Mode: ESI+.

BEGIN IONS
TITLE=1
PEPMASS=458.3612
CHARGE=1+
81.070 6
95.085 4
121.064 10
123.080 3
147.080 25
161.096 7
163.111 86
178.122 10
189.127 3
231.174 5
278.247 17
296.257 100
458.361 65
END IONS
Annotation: The ion is C29H48NO3+. (p = 0.96). Observed at 5.1 min.
Fragment ions: 81.070 C6H9+ | 121.064 C8H9O+ | 147.080 C10H11O+ | 161.096 C11H13O+ | 163.111 C11H15O+ | 178.122 C11H16NO+ | 231.174 C16H23O+ | 278.247 C18H32NO+ | 296.257 C18H34NO2+ | 458.361 precursor

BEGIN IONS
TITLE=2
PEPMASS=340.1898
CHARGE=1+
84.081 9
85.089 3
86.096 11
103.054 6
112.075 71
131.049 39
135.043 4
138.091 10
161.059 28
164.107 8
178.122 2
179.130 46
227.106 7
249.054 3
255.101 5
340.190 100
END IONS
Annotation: The ion is C21H26NO3+. (p = 0.99). Observed at 5.1 min.
Fragment ions: 84.081 C5H10N+ | 86.096 C5H12N+ | 103.054 C8H7+ | 112.075 C6H10NO+ | 131.049 C9H7O+ | 135.043 C8H7O2+ | 138.091 C8H12NO+ | 161.059 C10H9O2+ | 164.107 C10H14NO+ | 179.130 C11H17NO+• | 227.106 C15H15O2+ | 255.101 C16H15O3+ (C5H11N lost) | 340.190 precursor

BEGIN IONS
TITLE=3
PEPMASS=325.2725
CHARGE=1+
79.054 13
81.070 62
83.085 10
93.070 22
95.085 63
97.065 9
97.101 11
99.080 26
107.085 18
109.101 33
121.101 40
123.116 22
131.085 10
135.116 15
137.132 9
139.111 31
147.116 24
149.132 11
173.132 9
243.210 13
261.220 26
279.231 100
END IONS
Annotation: The ion is C20H37O3+. Likely class: Fatty Acyls. (p = 1.00). Observed at 5.1 min.
Fragment ions: 79.054 C6H7+ | 81.070 C6H9+ | 83.085 C6H11+ | 93.070 C7H9+ | 95.085 C7H11+ | 97.065 C6H9O+ | 97.101 C7H13+ | 99.080 C6H11O+ | 107.085 C8H11+ | 109.101 C8H13+ | 131.085 C10H11+ | 135.116 C10H15+ | 137.132 C10H17+ | 139.111 C9H15O+ | 147.116 C11H15+ | 149.132 C11H17+ | 173.132 C13H17+ | 243.210 C18H27+ (C2H10O3 lost) | 261.220 C18H29O+ (C2H8O2 lost) | 279.231 C18H31O2+ (C2H6O lost)

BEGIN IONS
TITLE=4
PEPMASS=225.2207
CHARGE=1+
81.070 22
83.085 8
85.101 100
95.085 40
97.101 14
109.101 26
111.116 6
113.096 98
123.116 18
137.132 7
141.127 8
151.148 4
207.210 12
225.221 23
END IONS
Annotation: The ion is C15H29O+. (p = 0.99). Observed at 5.2 min.
Fragment ions: 81.070 C6H9+ | 83.085 C6H11+ | 85.101 C6H13+ | 95.085 C7H11+ | 97.101 C7H13+ | 109.101 C8H13+ | 111.116 C8H15+ | 113.096 C7H13O+ | 137.132 C10H17+ (C5H12O lost) | 141.127 C9H17O+ (C6H12 lost) | 207.210 C15H27+ (H2O lost) | 225.221 precursor

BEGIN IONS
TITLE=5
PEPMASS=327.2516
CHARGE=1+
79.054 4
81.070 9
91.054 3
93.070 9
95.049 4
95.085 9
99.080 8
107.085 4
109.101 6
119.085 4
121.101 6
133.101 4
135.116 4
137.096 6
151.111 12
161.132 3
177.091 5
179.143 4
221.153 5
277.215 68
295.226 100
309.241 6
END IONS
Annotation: C19H35O4+; most likely C19H34O4 as [M+H]+. No structure assigned. (p = 0.98). Observed at 5.2 min.
Fragment ions: 79.054 C6H7+ | 81.070 C6H9+ | 93.070 C7H9+ | 95.049 C6H7O+ | 95.085 C7H11+ | 99.080 C6H11O+ | 107.085 C8H11+ | 109.101 C8H13+ | 135.116 C10H15+ | 137.096 C9H13O+ | 151.111 C10H15O+ | 177.091 C11H13O2+ | 277.215 C18H29O2+ (CH6O2 lost) | 295.226 C18H31O3+ (CH4O lost) | 309.241 C19H33O3+ (H2O lost)
Candidates for C19H34O4 [M+H]+, with the chance of each: methyl 9,12-dioxooctadecanoate, CCCCCCC(=O)CCC(=O)CCCCCCCC(=O)OC: 0.22 | methyl 8,11-dioxooctadecanoate, CCCCCCCC(=O)CCC(=O)CCCCCCC(=O)OC: 0.03 | not listed: 0.75

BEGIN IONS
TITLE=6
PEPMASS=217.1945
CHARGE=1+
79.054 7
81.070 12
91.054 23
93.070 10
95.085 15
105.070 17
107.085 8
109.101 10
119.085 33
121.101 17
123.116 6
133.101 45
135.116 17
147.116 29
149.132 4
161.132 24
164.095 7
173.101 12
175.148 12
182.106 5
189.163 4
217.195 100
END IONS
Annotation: The ion is C16H25+. (p = 1.00). Observed at 5.2 min.
Fragment ions: 79.054 C6H7+ | 81.070 C6H9+ | 91.054 C7H7+ | 93.070 C7H9+ | 95.085 C7H11+ | 105.070 C8H9+ | 107.085 C8H11+ | 109.101 C8H13+ | 119.085 C9H11+ (C7H14 lost) | 133.101 C10H13+ (C6H12 lost) | 135.116 C10H15+ (C6H10 lost) | 147.116 C11H15+ (C5H10 lost) | 149.132 C11H17+ (C5H8 lost) | 161.132 C12H17+ (C4H8 lost) | 175.148 C13H19+ (C3H6 lost) | 189.163 C14H21+ (C2H4 lost) | 217.195 precursor

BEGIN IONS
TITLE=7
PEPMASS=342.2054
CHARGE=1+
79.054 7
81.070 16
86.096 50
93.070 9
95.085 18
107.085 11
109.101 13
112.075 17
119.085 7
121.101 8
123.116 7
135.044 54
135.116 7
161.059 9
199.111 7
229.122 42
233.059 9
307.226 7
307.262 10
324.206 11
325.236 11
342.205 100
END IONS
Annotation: The ion is C21H28NO3+. (p = 0.99). Observed at 5.3 min.
Fragment ions: 79.054 C6H7+ | 81.070 C6H9+ | 86.096 C5H12N+ | 93.070 C7H9+ | 95.085 C7H11+ | 107.085 C8H11+ | 109.101 C8H13+ | 112.075 C6H10NO+ | 119.085 C9H11+ | 135.044 C8H7O2+ | 135.116 C10H15+ | 161.059 C10H9O2+ | 199.111 C14H15O+ | 229.122 C15H17O2+ | 342.205 precursor

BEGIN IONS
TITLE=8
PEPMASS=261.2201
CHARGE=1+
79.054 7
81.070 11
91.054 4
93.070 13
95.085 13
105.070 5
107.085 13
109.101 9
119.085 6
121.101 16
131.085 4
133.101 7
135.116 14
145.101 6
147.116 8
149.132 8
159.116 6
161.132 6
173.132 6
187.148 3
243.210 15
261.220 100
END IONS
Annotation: The ion is C18H29O+. (p = 1.00). Observed at 5.4 min.
Fragment ions: 79.054 C6H7+ | 81.070 C6H9+ | 91.054 C7H7+ | 93.070 C7H9+ | 95.085 C7H11+ | 105.070 C8H9+ | 107.085 C8H11+ | 109.101 C8H13+ | 119.085 C9H11+ | 131.085 C10H11+ | 133.101 C10H13+ | 135.116 C10H15+ | 145.101 C11H13+ | 147.116 C11H15+ | 149.132 C11H17+ | 159.116 C12H15+ | 161.132 C12H17+ | 173.132 C13H17+ (C5H12O lost) | 187.148 C14H19+ (C4H10O lost) | 243.210 C18H27+ (H2O lost) | 261.220 precursor

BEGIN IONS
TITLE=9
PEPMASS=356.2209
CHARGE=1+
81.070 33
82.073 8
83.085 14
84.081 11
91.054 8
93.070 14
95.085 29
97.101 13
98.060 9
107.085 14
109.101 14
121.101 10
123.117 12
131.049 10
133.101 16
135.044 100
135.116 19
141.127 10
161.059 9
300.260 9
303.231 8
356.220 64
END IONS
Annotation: The ion is C22H30NO3+. (p = 0.97). Observed at 5.4 min.
Fragment ions: 81.070 C6H9+ | 83.085 C6H11+ | 84.081 C5H10N+ | 91.054 C7H7+ | 93.070 C7H9+ | 95.085 C7H11+ | 97.101 C7H13+ | 98.060 C5H8NO+ | 107.085 C8H11+ | 109.101 C8H13+ | 131.049 C9H7O+ | 133.101 C10H13+ | 135.044 C8H7O2+ | 135.116 C10H15+ | 141.127 C9H17O+ | 161.059 C10H9O2+ | 356.220 precursor

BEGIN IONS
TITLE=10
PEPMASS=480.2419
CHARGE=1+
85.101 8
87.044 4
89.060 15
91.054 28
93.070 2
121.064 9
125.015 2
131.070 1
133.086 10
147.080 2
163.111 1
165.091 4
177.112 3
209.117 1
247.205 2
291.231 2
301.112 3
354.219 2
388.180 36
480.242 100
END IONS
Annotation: Formula only (level 4): ion C21H38NO11+; adduct uncertain. Observed at 5.5 min.
Fragment ions: 85.101 C6H13+ | 87.044 C4H7O2+ | 89.060 C4H9O2+ | 91.054 C7H7+ | 93.070 C7H9+ | 121.064 C8H9O+ | 133.086 C6H13O3+ | 147.080 C10H11O+ | 165.091 C10H13O2+ | 177.112 C8H17O4+ | 247.205 C17H27O+ | 291.231 C19H31O2+ | 301.112 C10H21O10+ | 388.180 C14H30NO11+ (C7H8 lost) | 480.242 precursor

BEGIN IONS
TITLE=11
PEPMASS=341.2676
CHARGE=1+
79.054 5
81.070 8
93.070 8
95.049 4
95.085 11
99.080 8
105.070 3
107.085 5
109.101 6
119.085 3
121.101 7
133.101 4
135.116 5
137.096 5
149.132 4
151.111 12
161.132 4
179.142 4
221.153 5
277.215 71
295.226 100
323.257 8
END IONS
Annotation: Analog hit: FA 18:2 ethyl ester | [M+H]+ | delta +31.9898 | +O2. (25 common, 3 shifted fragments) Formula C20H36O4, [M+H]+. Treat the relationship as a lead only. Observed at 5.5 min.
Fragment ions: 79.054 C6H7+ | 81.070 C6H9+ | 93.070 C7H9+ | 95.085 C7H11+ | 105.070 C8H9+ | 107.085 C8H11+ | 109.101 C8H13+ | 119.085 C9H11+ | 133.101 C10H13+ | 135.116 C10H15+ | 137.096 C9H13O+ | 149.132 C11H17+ | 161.132 C12H17+ | 179.142 C12H19O+ | 277.215 C18H29O2+ (C2H8O2 lost) | 295.226 C18H31O3+ (C2H6O lost)

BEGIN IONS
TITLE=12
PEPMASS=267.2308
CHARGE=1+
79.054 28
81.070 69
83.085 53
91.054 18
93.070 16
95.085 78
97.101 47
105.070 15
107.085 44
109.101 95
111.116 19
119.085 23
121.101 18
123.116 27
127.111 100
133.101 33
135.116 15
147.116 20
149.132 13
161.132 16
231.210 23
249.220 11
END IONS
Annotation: The ion is C17H31O2+. (p = 0.99). Observed at 5.5 min.
Fragment ions: 79.054 C6H7+ | 81.070 C6H9+ | 83.085 C6H11+ | 91.054 C7H7+ | 93.070 C7H9+ | 95.085 C7H11+ | 97.101 C7H13+ | 105.070 C8H9+ | 107.085 C8H11+ | 109.101 C8H13+ | 111.116 C8H15+ | 119.085 C9H11+ | 127.111 C8H15O+ | 133.101 C10H13+ | 135.116 C10H15+ | 149.132 C11H17+ | 231.210 C17H27+ (2 H2O lost) | 249.220 C17H29O+ (H2O lost)

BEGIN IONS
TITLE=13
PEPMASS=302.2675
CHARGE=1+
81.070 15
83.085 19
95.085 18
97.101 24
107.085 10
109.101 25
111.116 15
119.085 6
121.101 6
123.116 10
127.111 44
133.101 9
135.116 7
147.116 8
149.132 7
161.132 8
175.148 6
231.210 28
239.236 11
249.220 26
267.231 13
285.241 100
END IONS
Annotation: The ion is C17H36NO3+. (p = 0.99). Observed at 5.5 min.
Fragment ions: 81.070 C6H9+ | 83.085 C6H11+ | 95.085 C7H11+ | 97.101 C7H13+ | 107.085 C8H11+ | 109.101 C8H13+ | 111.116 C8H15+ | 119.085 C9H11+ | 127.111 C8H15O+ | 133.101 C10H13+ | 135.116 C10H15+ | 147.116 C11H15+ | 149.132 C11H17+ | 161.132 C12H17+ | 231.210 C17H27+ (H9NO3 lost) | 239.236 C16H31O+ (CH5NO2 lost) | 249.220 C17H29O+ (2 H2O + NH3 lost) | 267.231 C17H31O2+ (H2O + NH3 lost) | 285.241 C17H33O3+ (NH3 lost)

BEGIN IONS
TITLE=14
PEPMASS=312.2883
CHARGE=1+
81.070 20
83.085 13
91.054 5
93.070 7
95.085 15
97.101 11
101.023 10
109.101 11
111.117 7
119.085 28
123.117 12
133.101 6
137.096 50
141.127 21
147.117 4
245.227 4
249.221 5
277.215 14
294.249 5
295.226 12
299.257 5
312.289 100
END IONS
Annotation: The ion is C19H38NO2+. (p = 0.97). Observed at 5.5 min.
Fragment ions: 81.070 C6H9+ | 83.085 C6H11+ | 91.054 C7H7+ | 93.070 C7H9+ | 95.085 C7H11+ | 97.101 C7H13+ | 109.101 C8H13+ | 111.117 C8H15+ | 119.085 C9H11+ | 133.101 C10H13+ | 137.096 C9H13O+ | 141.127 C9H17O+ | 147.117 C11H15+ | 245.227 C18H29+ (CH9NO2 lost) | 249.221 C17H29O+ (C2H9NO lost) | 312.289 precursor

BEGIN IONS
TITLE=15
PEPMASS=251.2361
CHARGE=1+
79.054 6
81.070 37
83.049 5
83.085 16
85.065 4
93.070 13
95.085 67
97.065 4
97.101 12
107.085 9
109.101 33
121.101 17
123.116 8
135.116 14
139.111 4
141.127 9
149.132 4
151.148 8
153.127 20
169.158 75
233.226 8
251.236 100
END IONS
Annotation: The ion is C17H31O+. (p = 0.99). Observed at 5.6 min.
Fragment ions: 79.054 C6H7+ | 81.070 C6H9+ | 83.049 C5H7O+ | 83.085 C6H11+ | 85.065 C5H9O+ | 93.070 C7H9+ | 95.085 C7H11+ | 97.065 C6H9O+ | 97.101 C7H13+ | 107.085 C8H11+ | 109.101 C8H13+ | 135.116 C10H15+ | 139.111 C9H15O+ | 141.127 C9H17O+ | 149.132 C11H17+ | 151.148 C11H19+ | 153.127 C10H17O+ (C7H14 lost) | 169.158 C11H21O+ (C6H10 lost) | 233.226 C17H29+ (H2O lost) | 251.236 precursor

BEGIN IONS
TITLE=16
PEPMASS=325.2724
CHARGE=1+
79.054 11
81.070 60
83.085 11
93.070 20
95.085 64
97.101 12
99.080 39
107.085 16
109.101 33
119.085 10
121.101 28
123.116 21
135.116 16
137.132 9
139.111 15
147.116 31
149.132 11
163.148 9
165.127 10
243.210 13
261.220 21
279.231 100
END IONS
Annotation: The ion is C20H37O3+. Likely class: Fatty Acyls. (p = 1.00). Observed at 5.6 min.
Fragment ions: 79.054 C6H7+ | 81.070 C6H9+ | 83.085 C6H11+ | 93.070 C7H9+ | 95.085 C7H11+ | 97.101 C7H13+ | 99.080 C6H11O+ | 107.085 C8H11+ | 109.101 C8H13+ | 119.085 C9H11+ | 135.116 C10H15+ | 137.132 C10H17+ | 139.111 C9H15O+ | 147.116 C11H15+ | 149.132 C11H17+ | 163.148 C12H19+ | 165.127 C11H17O+ | 243.210 C18H27+ (C2H10O3 lost) | 261.220 C18H29O+ (C2H8O2 lost) | 279.231 C18H31O2+ (C2H6O lost)

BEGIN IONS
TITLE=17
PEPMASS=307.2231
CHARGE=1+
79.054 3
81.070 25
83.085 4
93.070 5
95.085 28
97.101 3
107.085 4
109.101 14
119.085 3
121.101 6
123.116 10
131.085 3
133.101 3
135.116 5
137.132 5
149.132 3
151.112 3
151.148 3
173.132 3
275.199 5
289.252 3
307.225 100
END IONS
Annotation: The ion is C17H32NaO3+. Another ion of the same compound would help confirm this. (p = 0.93). Observed at 5.6 min.
Fragment ions: 79.054 C6H7+ | 81.070 C6H9+ | 83.085 C6H11+ | 93.070 C7H9+ | 95.085 C7H11+ | 97.101 C7H13+ | 107.085 C8H11+ | 109.101 C8H13+ | 119.085 C9H11+ | 131.085 C10H11+ | 133.101 C10H13+ | 135.116 C10H15+ | 137.132 C10H17+ | 149.132 C11H17+ | 151.112 C10H15O+ | 151.148 C11H19+ | 307.225 precursor

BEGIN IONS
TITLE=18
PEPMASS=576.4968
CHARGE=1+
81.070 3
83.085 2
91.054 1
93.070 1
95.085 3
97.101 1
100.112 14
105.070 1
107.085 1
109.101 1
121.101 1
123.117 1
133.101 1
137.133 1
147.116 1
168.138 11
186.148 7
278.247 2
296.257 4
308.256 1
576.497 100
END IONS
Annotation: The ion is C36H66NO4+. (p = 0.97). Observed at 5.7 min.
Fragment ions: 81.070 C6H9+ | 83.085 C6H11+ | 91.054 C7H7+ | 93.070 C7H9+ | 95.085 C7H11+ | 97.101 C7H13+ | 100.112 C6H14N+ | 107.085 C8H11+ | 109.101 C8H13+ | 133.101 C10H13+ | 137.133 C10H17+ | 147.116 C11H15+ | 168.138 C10H18NO+ | 186.148 C10H20NO2+ | 278.247 C18H32NO+ | 296.257 C18H34NO2+ | 576.497 precursor

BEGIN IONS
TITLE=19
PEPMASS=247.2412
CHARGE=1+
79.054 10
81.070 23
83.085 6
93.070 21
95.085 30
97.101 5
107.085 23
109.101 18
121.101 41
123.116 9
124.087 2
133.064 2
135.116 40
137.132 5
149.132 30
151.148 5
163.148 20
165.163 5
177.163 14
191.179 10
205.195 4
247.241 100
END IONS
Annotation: The ion is C18H31+. (p = 1.00). Observed at 5.7 min.
Fragment ions: 79.054 C6H7+ | 81.070 C6H9+ | 83.085 C6H11+ | 93.070 C7H9+ | 95.085 C7H11+ | 97.101 C7H13+ | 107.085 C8H11+ | 109.101 C8H13+ | 135.116 C10H15+ | 137.132 C10H17+ | 149.132 C11H17+ (C7H14 lost) | 151.148 C11H19+ (C7H12 lost) | 163.148 C12H19+ (C6H12 lost) | 165.163 C12H21+ (C6H10 lost) | 177.163 C13H21+ (C5H10 lost) | 191.179 C14H23+ (C4H8 lost) | 205.195 C15H25+ (C3H6 lost) | 247.241 precursor

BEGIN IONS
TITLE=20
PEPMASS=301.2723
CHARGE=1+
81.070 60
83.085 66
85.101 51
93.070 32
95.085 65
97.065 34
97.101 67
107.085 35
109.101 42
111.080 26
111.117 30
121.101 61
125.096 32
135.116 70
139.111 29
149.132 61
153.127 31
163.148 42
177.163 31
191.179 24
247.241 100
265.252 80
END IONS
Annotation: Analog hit: 16-hydroxypalmitic acid | O=C(O)CCCCCCCCCCCCCCCO | [M+H]+ | delta +28.0313 | +C2H4. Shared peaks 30, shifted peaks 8. Formula C18H36O3, [M+H]+. Most simply C2H4 more (chain two carbons longer, or two methyls), position undetermined. The link is tentative. Observed at 5.7 min.
Fragment ions: 81.070 C6H9+ | 83.085 C6H11+ | 85.101 C6H13+ | 93.070 C7H9+ | 95.085 C7H11+ | 97.065 C6H9O+ | 97.101 C7H13+ | 107.085 C8H11+ | 109.101 C8H13+ | 111.080 C7H11O+ | 111.117 C8H15+ | 125.096 C8H13O+ | 135.116 C10H15+ | 139.111 C9H15O+ | 149.132 C11H17+ | 153.127 C10H17O+ | 163.148 C12H19+ | 247.241 C18H31+ (3 H2O lost) | 265.252 C18H33O+ (2 H2O lost)

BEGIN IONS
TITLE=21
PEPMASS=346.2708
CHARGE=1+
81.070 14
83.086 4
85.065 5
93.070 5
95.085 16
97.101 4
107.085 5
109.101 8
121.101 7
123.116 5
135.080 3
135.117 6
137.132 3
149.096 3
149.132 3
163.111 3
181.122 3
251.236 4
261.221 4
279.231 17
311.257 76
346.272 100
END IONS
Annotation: The ion is C20H37NNaO2+. Another ion of the same compound would help confirm this. (p = 0.97). Observed at 5.7 min.
Fragment ions: 81.070 C6H9+ | 83.086 C6H11+ | 85.065 C5H9O+ | 93.070 C7H9+ | 95.085 C7H11+ | 97.101 C7H13+ | 107.085 C8H11+ | 109.101 C8H13+ | 135.117 C10H15+ | 251.236 C17H31O+ (C3H6NNaO lost) | 261.221 C18H29O+ (C2H8NNaO lost) | 279.231 C18H31O2+ (C2H6NNa lost) | 346.272 precursor

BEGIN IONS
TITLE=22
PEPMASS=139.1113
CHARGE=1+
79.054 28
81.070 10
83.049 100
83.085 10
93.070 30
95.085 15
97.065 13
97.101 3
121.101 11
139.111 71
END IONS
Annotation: The ion is C9H15O+. (p = 1.00). Observed at 5.8 min.
Fragment ions: 79.054 C6H7+ (C3H8O lost) | 81.070 C6H9+ (C3H6O lost) | 83.049 C5H7O+ (C4H8 lost) | 83.085 C6H11+ (C3H4O lost) | 93.070 C7H9+ (C2H6O lost) | 95.085 C7H11+ (C2H4O lost) | 97.065 C6H9O+ (C3H6 lost) | 139.111 precursor

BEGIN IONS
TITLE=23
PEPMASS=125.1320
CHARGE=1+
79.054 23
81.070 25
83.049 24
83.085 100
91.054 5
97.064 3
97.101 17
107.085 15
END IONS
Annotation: The ion is C9H17+. (p = 1.00). Observed at 5.8 min.
Fragment ions: 81.070 C6H9+ (C3H8 lost) | 83.085 C6H11+ (C3H6 lost) | 97.101 C7H13+ (C2H4 lost)

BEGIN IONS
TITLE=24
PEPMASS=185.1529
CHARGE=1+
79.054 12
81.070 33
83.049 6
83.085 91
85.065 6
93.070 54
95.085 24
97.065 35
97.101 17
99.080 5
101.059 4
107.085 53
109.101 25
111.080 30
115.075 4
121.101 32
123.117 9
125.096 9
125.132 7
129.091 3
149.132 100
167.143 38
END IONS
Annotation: [M+H]+ of delta-Undecalactone (C11H20O2); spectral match. CCCCCCC1CCCC(=O)O1 Alternative with the same formula: gamma-Undecalactone (CCCCCCCC1CCC(=O)O1). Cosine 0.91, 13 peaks. Observed at 5.8 min.
Fragment ions: 81.070 C6H9+ | 83.085 C6H11+ | 93.070 C7H9+ (C4H12O2 lost) | 95.085 C7H11+ (C4H10O2 lost) | 97.065 C6H9O+ (C5H12O lost) | 107.085 C8H11+ (C3H10O2 lost) | 109.101 C8H13+ (C3H8O2 lost) | 111.080 C7H11O+ (C4H10O lost) | 125.096 C8H13O+ (C3H8O lost) | 149.132 C11H17+ (2 H2O lost) | 167.143 C11H19O+ (H2O lost)

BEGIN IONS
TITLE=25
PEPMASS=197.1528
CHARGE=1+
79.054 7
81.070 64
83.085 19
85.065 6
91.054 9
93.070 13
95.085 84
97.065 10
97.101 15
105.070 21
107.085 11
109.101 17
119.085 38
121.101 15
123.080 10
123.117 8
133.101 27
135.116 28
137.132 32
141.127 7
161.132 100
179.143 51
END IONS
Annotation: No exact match. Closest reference: 3-hydroxylauric acid, CCCCCCCCCC(O)CC(=O)O ([M+H-H2O]+ 199.1693), shifted by -2.0157 (-H2). 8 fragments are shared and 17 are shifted. That gives C12H21O2+. The formula is firmer than the structure. Observed at 5.8 min.
Fragment ions: 79.054 C6H7+ | 81.070 C6H9+ | 83.085 C6H11+ | 85.065 C5H9O+ | 91.054 C7H7+ | 93.070 C7H9+ | 95.085 C7H11+ | 97.065 C6H9O+ | 97.101 C7H13+ | 105.070 C8H9+ (C4H12O2 lost) | 107.085 C8H11+ (C4H10O2 lost) | 109.101 C8H13+ (C4H8O2 lost) | 119.085 C9H11+ (C3H10O2 lost) | 123.080 C8H11O+ (C4H10O lost) | 133.101 C10H13+ (C2H8O2 lost) | 135.116 C10H15+ (C2H6O2 lost) | 137.132 C10H17+ (C2H4O2 lost) | 161.132 C12H17+ (2 H2O lost) | 179.143 C12H19O+ (H2O lost)

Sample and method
Organism or sample type: Homo sapiens
MS platform: Q Exactive
Study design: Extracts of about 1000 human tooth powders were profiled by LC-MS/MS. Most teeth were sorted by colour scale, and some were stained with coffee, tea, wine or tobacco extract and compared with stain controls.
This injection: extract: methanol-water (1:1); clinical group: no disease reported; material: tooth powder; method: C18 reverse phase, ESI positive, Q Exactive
Data set: phase2 1000 teeth
